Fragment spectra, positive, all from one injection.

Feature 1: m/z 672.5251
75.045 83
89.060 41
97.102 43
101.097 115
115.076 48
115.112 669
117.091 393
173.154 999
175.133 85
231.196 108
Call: C34H74NO11+; most likely C34H70O11 as [M+NH4]+. No structure assigned. Likely class: Organooxygen compounds. (p = 0.93). RT 657 s.
Annotated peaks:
75.045 C3H7O2+
89.060 C4H9O2+
97.102 C7H13+
101.097 C6H13O+
115.076 C6H11O2+
115.112 C7H15O+
117.091 C6H13O2+
173.154 C10H21O2+
175.133 C9H19O3+
231.196 C13H27O3+
Possible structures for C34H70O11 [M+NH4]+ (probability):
CCCCOC(C)COC(C)COC(C)COC(C)COC(C)COC(C)COC(C)COC(C)COC(C)COC(C)CO, p=0.15
CCCCOCC(C)OCC(C)OCC(C)OCC(C)OCC(C)OCC(C)OCC(C)OCC(C)OCC(C)OCC(C)O (in silico), p=0.12
not listed, p=0.73

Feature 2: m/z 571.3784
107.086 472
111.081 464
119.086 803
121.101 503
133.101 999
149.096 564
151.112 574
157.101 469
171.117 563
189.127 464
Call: Composition C38H51O4+; not identified further. Likely class: Prenol lipids. (p = 0.97). RT 657 s.
Annotated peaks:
107.086 C8H11+
111.081 C7H11O+
119.086 C9H11+
151.112 C10H15O+
157.101 C12H13+
171.117 C13H15+
189.127 C13H17O+

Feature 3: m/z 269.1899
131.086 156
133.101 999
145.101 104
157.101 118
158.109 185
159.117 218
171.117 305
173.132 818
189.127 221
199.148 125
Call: Composition C19H25O+; not identified further. (p = 1.00). RT 660 s.
Annotated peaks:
131.086 C10H11+ (loss of C9H14O)
157.101 C12H13+ (loss of C7H12O)
158.109 C12H14+•
159.117 C12H15+ (loss of C7H10O)
171.117 C13H15+ (loss of C6H10O)
173.132 C13H17+ (loss of C6H8O)
189.127 C13H17O+ (loss of C6H8)
199.148 C15H19+ (loss of C4H6O)

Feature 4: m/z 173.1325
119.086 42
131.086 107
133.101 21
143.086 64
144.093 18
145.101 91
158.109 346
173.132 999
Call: Composition C13H17+; not identified further. May be an in-source fragment. (p = 1.00). RT 660 s.
Annotated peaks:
119.086 C9H11+ (loss of C4H6)
131.086 C10H11+ (loss of C3H6)
143.086 C11H11+ (loss of C2H6)
158.109 C12H14+•
173.132 precursor

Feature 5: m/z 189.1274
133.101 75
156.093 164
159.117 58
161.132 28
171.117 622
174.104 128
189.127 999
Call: Composition C13H17O+; not identified further. (p = 1.00). RT 661 s.
Annotated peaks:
156.093 C12H12+•
159.117 C12H15+ (loss of CH2O)
161.132 C12H17+ (loss of CO)
171.117 C13H15+ (loss of H2O)
174.104 C12H14O+•
189.127 precursor

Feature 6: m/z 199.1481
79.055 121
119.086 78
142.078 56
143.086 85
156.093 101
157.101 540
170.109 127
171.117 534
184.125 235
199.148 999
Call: Composition C15H19+; not identified further. (p = 1.00). RT 661 s.
Annotated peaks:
79.055 C6H7+ (loss of C9H12)
119.086 C9H11+ (loss of C6H8)
142.078 C11H10+•
143.086 C11H11+ (loss of C4H8)
156.093 C12H12+•
157.101 C12H13+ (loss of C3H6)
170.109 C13H14+•
171.117 C13H15+ (loss of C2H4)
184.125 C14H16+•
199.148 precursor

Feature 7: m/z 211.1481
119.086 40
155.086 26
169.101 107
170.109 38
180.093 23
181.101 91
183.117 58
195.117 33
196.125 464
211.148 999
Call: Composition C16H19+; not identified further. (p = 0.99). RT 661 s.
Annotated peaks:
119.086 C9H11+ (loss of C7H8)
155.086 C12H11+ (loss of C4H8)
169.101 C13H13+ (loss of C3H6)
181.101 C14H13+ (loss of C2H6)
183.117 C14H15+ (loss of C2H4)
195.117 C15H15+ (loss of CH4)
196.125 C15H16+•
211.148 precursor

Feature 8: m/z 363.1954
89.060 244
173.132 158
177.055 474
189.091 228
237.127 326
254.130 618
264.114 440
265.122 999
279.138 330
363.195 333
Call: Composition C24H27O3+; not identified further. (p = 0.93). RT 662 s.
Annotated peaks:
173.132 C13H17+ (loss of C11H10O3)
177.055 C10H9O3+ (loss of C14H18)
189.091 C12H13O2+ (loss of C12H14O)
237.127 C17H17O+ (loss of C7H10O2)
254.130 C17H18O2+•
264.114 C18H16O2+•
265.122 C18H17O2+ (loss of C6H10O)
279.138 C19H19O2+ (loss of C5H8O)
363.195 precursor

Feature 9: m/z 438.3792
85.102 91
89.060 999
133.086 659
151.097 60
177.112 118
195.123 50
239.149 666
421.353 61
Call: C23H52NO6+; most likely C23H48O6 as [M+NH4]+. No structure assigned. Likely class: Organooxygen compounds. (p = 0.94). RT 663 s.
Annotated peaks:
85.102 C6H13+
151.097 C6H15O4+
195.123 C8H19O5+
239.149 C10H23O6+ (loss of C13H29N)
421.353 C23H49O6+ (loss of NH3)
Possible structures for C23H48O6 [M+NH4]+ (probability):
2-[2-[2-[2-(2-tridecoxyethoxy)ethoxy]ethoxy]ethoxy]ethanol, CCCCCCCCCCCCCOCCOCCOCCOCCOCCO, p=0.22
CCCCCCCCCCCC(C)OCCOCCOCCOCCOCCO (in silico), p=0.05
not listed, p=0.73

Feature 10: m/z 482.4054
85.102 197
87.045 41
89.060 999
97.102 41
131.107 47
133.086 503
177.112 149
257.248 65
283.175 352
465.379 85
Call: C25H56NO7+; most likely C25H52O7 as [M+NH4]+. No structure assigned. Likely class: Organooxygen compounds. (p = 0.98). RT 663 s.
Annotated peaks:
85.102 C6H13+
87.045 C4H7O2+
97.102 C7H13+
131.107 C7H15O2+
257.248 C16H33O2+
283.175 C12H27O7+ (loss of C13H29N)
465.379 C25H53O7+ (loss of NH3)
Possible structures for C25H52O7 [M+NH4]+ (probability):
CCCCCCCCCCCCCOCCOCCOCCOCCOCCOCCO, p=0.30
CC(C)CCCCCCCCCCOCCOCCOCCOCCOCCOCCO, p=0.09
not listed, p=0.61

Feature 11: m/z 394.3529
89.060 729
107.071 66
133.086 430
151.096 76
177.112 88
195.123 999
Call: C21H48NO5+; most likely C21H44O5 as [M+NH4]+. No structure assigned. Likely class: Organooxygen compounds. (p = 0.98). RT 663 s.
Annotated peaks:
107.071 C4H11O3+
151.096 C6H15O4+
195.123 C8H19O5+ (loss of C13H29N)
Possible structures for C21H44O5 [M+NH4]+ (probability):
2-[2-[2-(2-tridecoxyethoxy)ethoxy]ethoxy]ethanol, CCCCCCCCCCCCCOCCOCCOCCOCCO, p=0.13
2-[2-[2-(2-tridecan-7-yloxyethoxy)ethoxy]ethoxy]ethanol, CCCCCCC(CCCCCC)OCCOCCOCCOCCO, p=0.06
CCCCCCCCCCCC(C)OCCOCCOCCOCCO (in silico), p=0.04
not listed, p=0.77

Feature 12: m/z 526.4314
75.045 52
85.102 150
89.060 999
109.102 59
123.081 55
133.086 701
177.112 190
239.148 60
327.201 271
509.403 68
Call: C27H60NO8+; most likely C27H56O8 as [M+NH4]+. No structure assigned. Likely class: Organooxygen compounds. (p = 0.95). RT 664 s.
Annotated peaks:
75.045 C3H7O2+
85.102 C6H13+
109.102 C8H13+
239.148 C10H23O6+
327.201 C14H31O8+ (loss of C13H29N)
Possible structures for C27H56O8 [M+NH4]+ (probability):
CCCCCCCCCCCCCOCCOCCOCCOCCOCCOCCOCCO, p=0.19
CCCCCCCCCCCC(C)OCCOCCOCCOCCOCCOCCOCCO (in silico), p=0.10
not listed, p=0.71

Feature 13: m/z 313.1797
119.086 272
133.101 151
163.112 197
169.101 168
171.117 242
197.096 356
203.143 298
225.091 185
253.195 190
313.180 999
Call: Composition C20H25O3+; not identified further. (p = 1.00). RT 665 s.
Annotated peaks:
119.086 C9H11+ (loss of C11H14O3)
163.112 C11H15O+ (loss of C9H10O2)
169.101 C13H13+ (loss of C7H12O3)
171.117 C13H15+ (loss of C7H10O3)
197.096 C14H13O+ (loss of C6H12O2)
203.143 C14H19O+ (loss of C6H6O2)
225.091 C15H13O2+ (loss of C5H12O)
313.180 precursor

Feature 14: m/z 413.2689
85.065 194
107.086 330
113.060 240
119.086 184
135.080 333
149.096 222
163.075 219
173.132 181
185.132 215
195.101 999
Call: Composition C26H37O4+; not identified further. (p = 0.94). RT 665 s.
Annotated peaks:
85.065 C5H9O+
107.086 C8H11+
113.060 C6H9O2+
119.086 C9H11+
163.075 C10H11O2+
173.132 C13H17+
185.132 C14H17+
195.101 C11H15O3+

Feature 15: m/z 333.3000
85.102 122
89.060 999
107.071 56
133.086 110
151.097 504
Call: Composition C19H41O4+; not identified further. (p = 1.00). RT 666 s.
Annotated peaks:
85.102 C6H13+
107.071 C4H11O3+
151.097 C6H15O4+ (loss of C13H26)

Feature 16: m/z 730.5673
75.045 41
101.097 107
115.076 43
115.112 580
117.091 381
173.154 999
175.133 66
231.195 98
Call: C37H80NO12+; most likely C37H76O12 as [M+NH4]+. No structure assigned. Likely class: Organooxygen compounds. (p = 0.90). RT 666 s.
Annotated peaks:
75.045 C3H7O2+
101.097 C6H13O+
115.076 C6H11O2+
115.112 C7H15O+
117.091 C6H13O2+
173.154 C10H21O2+
175.133 C9H19O3+
231.195 C13H27O3+
Possible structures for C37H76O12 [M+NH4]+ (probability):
CCCCOCC(C)OCC(C)OCC(C)OCC(C)OCC(C)OCC(C)OCC(C)OCC(C)OCC(C)OCC(C)OCC(C)O, p=0.38
CCCCOC(C)COC(C)COC(C)COC(C)COC(C)COC(C)COC(C)COC(C)COC(C)COC(C)COC(C)CO, p=0.13
CCCCOCCCOCCCOCCCOCCCOCCCOCCCOCCCOCCCOCCCOCCCOCCCO, p=0.03
not listed, p=0.46

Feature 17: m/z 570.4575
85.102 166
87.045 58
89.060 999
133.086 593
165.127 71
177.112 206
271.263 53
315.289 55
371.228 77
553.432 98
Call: C29H64NO9+; most likely C29H60O9 as [M+NH4]+. No structure assigned. (p = 0.96). RT 666 s.
Annotated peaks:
85.102 C6H13+
87.045 C4H7O2+
89.060 C4H9O2+
165.127 C11H17O+
177.112 C8H17O4+
271.263 C17H35O2+
371.228 C16H35O9+ (loss of C13H29N)
553.432 C29H61O9+ (loss of NH3)
Possible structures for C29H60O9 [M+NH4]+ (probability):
CCCCCCCCCCCCCOCCOCCOCCOCCOCCOCCOCCOCCO, p=0.30
CC(C)CCCCCCCCCCOCCOCCOCCOCCOCCOCCOCCOCCO, p=0.07
not listed, p=0.63

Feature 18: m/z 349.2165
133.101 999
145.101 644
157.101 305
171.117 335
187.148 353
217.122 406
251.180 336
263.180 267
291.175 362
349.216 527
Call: Ion formula probably C24H29O2+. (p = 0.89). RT 668 s.
Annotated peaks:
157.101 C12H13+ (loss of C12H16O2)
171.117 C13H15+ (loss of C11H14O2)
187.148 C14H19+ (loss of C10H10O2)
217.122 C14H17O2+ (loss of C10H12)
251.180 C19H23+ (loss of C5H6O2)
263.180 C20H23+ (loss of C4H6O2)
291.175 C21H23O+ (loss of C3H6O)
349.216 precursor

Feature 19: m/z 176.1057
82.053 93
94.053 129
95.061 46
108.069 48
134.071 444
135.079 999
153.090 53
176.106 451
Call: Not annotated. RT 668 s.

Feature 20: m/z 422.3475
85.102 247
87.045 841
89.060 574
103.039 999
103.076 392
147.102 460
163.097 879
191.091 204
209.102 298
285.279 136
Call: C22H48NO6+; most likely C22H44O6 as [M+NH4]+. No structure assigned. (p = 0.98). RT 674 s.
Annotated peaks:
85.102 C6H13+
87.045 C4H7O2+
103.039 C4H7O3+
103.076 C5H11O2+
147.102 C7H15O3+
163.097 C7H15O4+
191.091 C8H15O5+
209.102 C8H17O6+
285.279 C18H37O2+ (loss of C4H11NO4)
Possible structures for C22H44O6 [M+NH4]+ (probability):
2-[2-[2-(2-tetradecoxyethoxy)ethoxy]ethoxy]acetic acid, CCCCCCCCCCCCCCOCCOCCOCCOCC(=O)O, p=0.18
not listed, p=0.82

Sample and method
Study organism: Bacillariophyta
MS platform: Q Exactive
Preparation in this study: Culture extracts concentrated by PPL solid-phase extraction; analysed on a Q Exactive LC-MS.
Extract: PPL solid-phase extraction
Study: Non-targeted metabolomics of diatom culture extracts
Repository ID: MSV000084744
